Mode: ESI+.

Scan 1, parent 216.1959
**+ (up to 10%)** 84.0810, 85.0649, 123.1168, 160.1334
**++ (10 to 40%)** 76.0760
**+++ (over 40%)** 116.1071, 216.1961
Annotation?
The ion is C12H26NO2+. (p = 1.00). Elutes at 0.5 min.
Assigned peaks: 216.1961 C12H26NO2+ (precursor); 123.1168 C9H15+ loss of C3H11NO2; 116.1071 C6H14NO+; 85.0649 C5H9O+; 76.0760 C3H10NO+

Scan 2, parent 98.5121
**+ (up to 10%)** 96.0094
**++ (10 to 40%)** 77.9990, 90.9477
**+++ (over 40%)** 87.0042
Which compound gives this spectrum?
Unassigned. Elutes at 0.7 min.

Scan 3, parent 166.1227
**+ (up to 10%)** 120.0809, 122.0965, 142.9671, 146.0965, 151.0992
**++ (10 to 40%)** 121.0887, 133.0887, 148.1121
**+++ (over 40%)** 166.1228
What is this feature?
The ion is C10H16NO+. (p = 1.00). Elutes at 0.7 min.
Assigned peaks: 166.1228 C10H16NO+ (precursor); 148.1121 C10H14N+ loss of H2O; 122.0965 C8H12N+ loss of C2H4O; 121.0887 C8H11N+•; 120.0809 C8H10N+ loss of C2H6O

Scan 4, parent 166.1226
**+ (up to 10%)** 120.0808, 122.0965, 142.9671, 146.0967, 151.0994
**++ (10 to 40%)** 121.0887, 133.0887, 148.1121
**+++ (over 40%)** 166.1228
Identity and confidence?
The ion is C10H16NO+. (p = 1.00). Elutes at 0.9 min.
Assigned peaks: 166.1228 C10H16NO+ (precursor); 148.1121 C10H14N+ loss of H2O; 122.0965 C8H12N+ loss of C2H4O; 121.0887 C8H11N+•; 120.0808 C8H10N+ loss of C2H6O

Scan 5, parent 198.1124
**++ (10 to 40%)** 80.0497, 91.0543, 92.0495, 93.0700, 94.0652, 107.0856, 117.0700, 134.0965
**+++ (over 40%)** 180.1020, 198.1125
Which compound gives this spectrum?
C10H16NO3+; most likely C10H15NO3 as [M+H]+. No structure assigned. (p = 1.00). Elutes at 1.1 min.
Assigned peaks: 198.1125 C10H16NO3+ (precursor); 180.1020 C10H14NO2+ loss of H2O; 134.0965 C9H12N+ loss of CH2O2 + H2O; 117.0700 C9H9+ loss of CH7NO3; 107.0856 C8H11+ loss of C2H5NO3; 94.0652 C6H8N+; 93.0700 C7H9+; 92.0495 C6H6N+; 91.0543 C7H7+; 80.0497 C5H6N+

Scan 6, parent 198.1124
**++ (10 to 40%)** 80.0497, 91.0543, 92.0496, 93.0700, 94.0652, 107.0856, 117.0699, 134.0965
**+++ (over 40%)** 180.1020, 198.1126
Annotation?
C10H16NO3+; most likely C10H15NO3 as [M+H]+. No structure assigned. (p = 1.00). Elutes at 1.3 min.
Assigned peaks: 198.1126 C10H16NO3+ (precursor); 180.1020 C10H14NO2+ loss of H2O; 134.0965 C9H12N+ loss of CH2O2 + H2O; 117.0699 C9H9+ loss of CH7NO3; 107.0856 C8H11+ loss of C2H5NO3; 94.0652 C6H8N+; 93.0700 C7H9+; 92.0496 C6H6N+; 91.0543 C7H7+; 80.0497 C5H6N+

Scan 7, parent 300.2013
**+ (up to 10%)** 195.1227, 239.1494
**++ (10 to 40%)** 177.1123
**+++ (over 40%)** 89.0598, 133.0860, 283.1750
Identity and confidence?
Best structure, with high confidence: Hexaethylene glycol, OCCOCCOCCOCCOCCOCCO (C12H26O7, [M+NH4]+). (p = 0.95). Elutes at 1.4 min.
Assigned peaks: 283.1750 C12H27O7+ loss of NH3; 133.0860 C6H13O3+ from *CCOCCOCCO; 89.0598 C4H9O2+ from *CCOCCO
Possible structures for C12H26O7 [M+NH4]+ (probability): Hexaethylene glycol, OCCOCCOCCOCCOCCOCCO: 95%; not listed: 5%

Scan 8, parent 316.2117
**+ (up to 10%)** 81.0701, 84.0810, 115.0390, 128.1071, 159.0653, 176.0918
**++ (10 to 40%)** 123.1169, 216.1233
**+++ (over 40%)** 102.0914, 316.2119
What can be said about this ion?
C16H30NO5+; most likely C16H29NO5 as [M+H]+. No structure assigned. Class: Fatty Acyls. (p = 0.89). Elutes at 1.5 min.
Assigned peaks: 316.2119 C16H30NO5+ (precursor); 216.1233 C10H18NO4+; 176.0918 C7H14NO4+; 159.0653 C7H11O4+; 128.1071 C7H14NO+; 123.1169 C9H15+; 115.0390 C5H7O3+; 102.0914 C5H12NO+; 84.0810 C5H10N+; 81.0701 C6H9+
Possible structures for C16H29NO5 [M+H]+ (probability): COC(=O)CCC(=O)OCCN1C(C)(C)CC(O)CC1(C)C: 11%; CC1(C)CC(OC(=O)CCCC(=O)O)CC(C)(C)N1CCO (in silico): 3%; COC(=O)CCC(=O)OC1CC(C)(C)N(CCO)C(C)(C)C1 (in silico): 3%; not listed: 83%

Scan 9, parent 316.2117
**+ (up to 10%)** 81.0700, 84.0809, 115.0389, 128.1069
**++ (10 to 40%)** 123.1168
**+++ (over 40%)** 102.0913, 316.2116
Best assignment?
C16H30NO5+; most likely C16H29NO5 as [M+H]+. No structure assigned. (p = 0.91). Elutes at 1.6 min.
Assigned peaks: 316.2116 C16H30NO5+ (precursor); 123.1168 C9H15+; 115.0389 C5H7O3+; 102.0913 C5H12NO+; 81.0700 C6H9+
Possible structures for C16H29NO5 [M+H]+ (probability): COC(=O)CCC(=O)OCCN1C(C)(C)CC(O)CC1(C)C: 11%; CC1(C)CC(OC(=O)CCCC(=O)O)CC(C)(C)N1CCO (in silico): 3%; COC(=O)CCC(=O)OC1CC(C)(C)N(CCO)C(C)(C)C1 (in silico): 3%; not listed: 83%

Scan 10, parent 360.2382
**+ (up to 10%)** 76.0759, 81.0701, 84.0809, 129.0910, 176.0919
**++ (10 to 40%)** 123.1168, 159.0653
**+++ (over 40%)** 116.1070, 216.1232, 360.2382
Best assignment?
The ion is C18H34NO6+. (p = 0.97). Elutes at 1.7 min.
Assigned peaks: 360.2382 C18H34NO6+ (precursor); 216.1232 C10H18NO4+; 176.0919 C7H14NO4+; 159.0653 C7H11O4+; 129.0910 C7H13O2+; 123.1168 C9H15+; 116.1070 C6H14NO+; 84.0809 C5H10N+; 81.0701 C6H9+; 76.0759 C3H10NO+

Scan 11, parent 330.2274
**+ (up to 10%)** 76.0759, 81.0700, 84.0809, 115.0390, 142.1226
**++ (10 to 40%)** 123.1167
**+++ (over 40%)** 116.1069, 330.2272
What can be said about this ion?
C17H32NO5+; most likely C17H31NO5 as [M+H]+. No structure assigned. (p = 0.97). Elutes at 2.0 min.
Assigned peaks: 330.2272 C17H32NO5+ (precursor); 142.1226 C8H16NO+; 123.1167 C9H15+; 116.1069 C6H14NO+; 115.0390 C5H7O3+; 84.0809 C5H10N+; 81.0700 C6H9+; 76.0759 C3H10NO+
Possible structures for C17H31NO5 [M+H]+ (probability): COCCN1C(C)(C)CC(OC(=O)CCCC(=O)O)CC1(C)C (in silico): 9%; COCCN1C(C)(C)CC(OC(=O)CCC(=O)OC)CC1(C)C (in silico): 6%; not listed: 85%

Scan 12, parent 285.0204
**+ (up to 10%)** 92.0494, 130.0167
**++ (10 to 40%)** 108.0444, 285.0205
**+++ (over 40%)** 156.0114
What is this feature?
Putatively Sulfachloropyridazine (C10H9ClN4O2S, [M+H]+): Nc1ccc(S(=O)(=O)Nc2ccc(Cl)nn2)cc1. Elutes at 2.3 min.
Assigned peaks: 285.0205 C10H10ClN4O2S+ (precursor); 156.0114 C6H6NO2S+ from *S(=O)(=O)c1ccc(N)cc1; 130.0167 C4H5ClN3+ from *Nc1ccc(Cl)nn1; 108.0444 C6H6NO+; 92.0494 C6H6N+ from *c1ccc(N)cc1

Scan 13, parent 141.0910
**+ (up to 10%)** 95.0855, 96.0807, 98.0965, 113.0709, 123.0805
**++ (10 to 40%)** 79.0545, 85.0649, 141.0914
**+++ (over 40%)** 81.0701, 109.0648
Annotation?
The ion is C8H13O2+. (p = 1.00). Elutes at 2.6 min.
Assigned peaks: 141.0914 C8H13O2+ (precursor); 109.0648 C7H9O+ loss of CH4O; 95.0855 C7H11+ loss of CH2O2; 85.0649 C5H9O+ loss of C3H4O; 81.0701 C6H9+ loss of C2H4O2; 79.0545 C6H7+ loss of C2H6O2

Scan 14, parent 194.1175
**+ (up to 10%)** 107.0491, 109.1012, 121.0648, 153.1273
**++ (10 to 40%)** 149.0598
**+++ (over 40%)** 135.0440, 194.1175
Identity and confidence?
The ion is C11H16NO2+. (p = 0.99). Elutes at 2.8 min.
Assigned peaks: 194.1175 C11H16NO2+ (precursor); 149.0598 C9H9O2+ loss of C2H7N; 135.0440 C8H7O2+ loss of C3H9N; 121.0648 C8H9O+ loss of C3H7NO; 109.1012 C8H13+ loss of C3H3NO2; 107.0491 C7H7O+ loss of C4H9NO

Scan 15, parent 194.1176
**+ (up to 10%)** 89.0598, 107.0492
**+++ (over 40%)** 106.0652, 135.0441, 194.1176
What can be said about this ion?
C11H16NO2+; most likely C11H15NO2 as [M+H]+. No structure assigned. (p = 0.96). Elutes at 3.1 min.
Assigned peaks: 194.1176 C11H16NO2+ (precursor); 135.0441 C8H7O2+ loss of C3H9N; 107.0492 C7H7O+ loss of C4H9NO; 106.0652 C7H8N+ loss of C4H8O2
Possible structures for C11H15NO2 [M+H]+ (probability): 2-phenyl-2-(propylamino)acetic acid, CCCNC(C(=O)O)c1ccccc1: 42%; not listed: 58%

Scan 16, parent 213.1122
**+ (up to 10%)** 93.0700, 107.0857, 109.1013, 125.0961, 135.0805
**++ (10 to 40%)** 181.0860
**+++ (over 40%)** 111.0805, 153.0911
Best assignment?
The ion is C11H17O4+. (p = 1.00). Elutes at 3.1 min.
Assigned peaks: 181.0860 C10H13O3+ loss of CH4O; 153.0911 C9H13O2+ loss of C2H4O2; 125.0961 C8H13O+ loss of C3H4O3; 111.0805 C7H11O+; 109.1013 C8H13+; 107.0857 C8H11+; 93.0700 C7H9+

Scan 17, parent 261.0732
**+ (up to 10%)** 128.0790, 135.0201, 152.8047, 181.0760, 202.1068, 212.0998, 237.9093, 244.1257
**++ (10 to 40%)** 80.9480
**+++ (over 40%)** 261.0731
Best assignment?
No annotation. Elutes at 3.2 min.

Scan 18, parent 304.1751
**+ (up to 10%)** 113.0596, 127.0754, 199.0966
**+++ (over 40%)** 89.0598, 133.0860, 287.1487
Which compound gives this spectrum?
C14H26NO6+; most likely C14H22O6 as [M+NH4]+. No structure assigned. (p = 0.90). Elutes at 3.2 min.
Assigned peaks: 287.1487 C14H23O6+ loss of NH3; 199.0966 C10H15O4+; 133.0860 C6H13O3+; 89.0598 C4H9O2+

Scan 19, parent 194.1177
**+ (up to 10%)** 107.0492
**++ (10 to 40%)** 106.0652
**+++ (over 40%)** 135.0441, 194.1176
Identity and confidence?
C11H16NO2+; most likely C11H15NO2 as [M+H]+. No structure assigned. (p = 0.90). Elutes at 3.4 min.
Assigned peaks: 194.1176 C11H16NO2+ (precursor); 135.0441 C8H7O2+ loss of C3H9N; 107.0492 C7H7O+ loss of C4H9NO; 106.0652 C7H8N+ loss of C4H8O2
Possible structures for C11H15NO2 [M+H]+ (probability): 2-phenyl-2-(propylamino)acetic acid, CCCNC(C(=O)O)c1ccccc1: 28%; not listed: 72%

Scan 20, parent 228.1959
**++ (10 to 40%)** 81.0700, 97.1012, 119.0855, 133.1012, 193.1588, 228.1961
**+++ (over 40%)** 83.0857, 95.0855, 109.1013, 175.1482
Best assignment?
The ion is C13H26NO2+. Class: Fatty Acyls. (p = 1.00). Elutes at 3.7 min.
Assigned peaks: 228.1961 C13H26NO2+ (precursor); 193.1588 C13H21O+ loss of H2O + NH3; 175.1482 C13H19+ loss of 2 H2O + NH3; 133.1012 C10H13+ loss of C3H13NO2; 119.0855 C9H11+; 109.1013 C8H13+; 97.1012 C7H13+; 95.0855 C7H11+; 83.0857 C6H11+; 81.0700 C6H9+

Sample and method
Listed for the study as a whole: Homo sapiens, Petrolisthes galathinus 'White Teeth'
MS platform: Q Exactive
Study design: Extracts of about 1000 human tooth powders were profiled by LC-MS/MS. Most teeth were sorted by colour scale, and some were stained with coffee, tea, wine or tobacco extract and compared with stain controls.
Extract: methanol-water (1:1)
Method: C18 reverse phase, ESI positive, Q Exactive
Study: phase2 1000 teeth
Tags: Teeth, Stains
MassIVE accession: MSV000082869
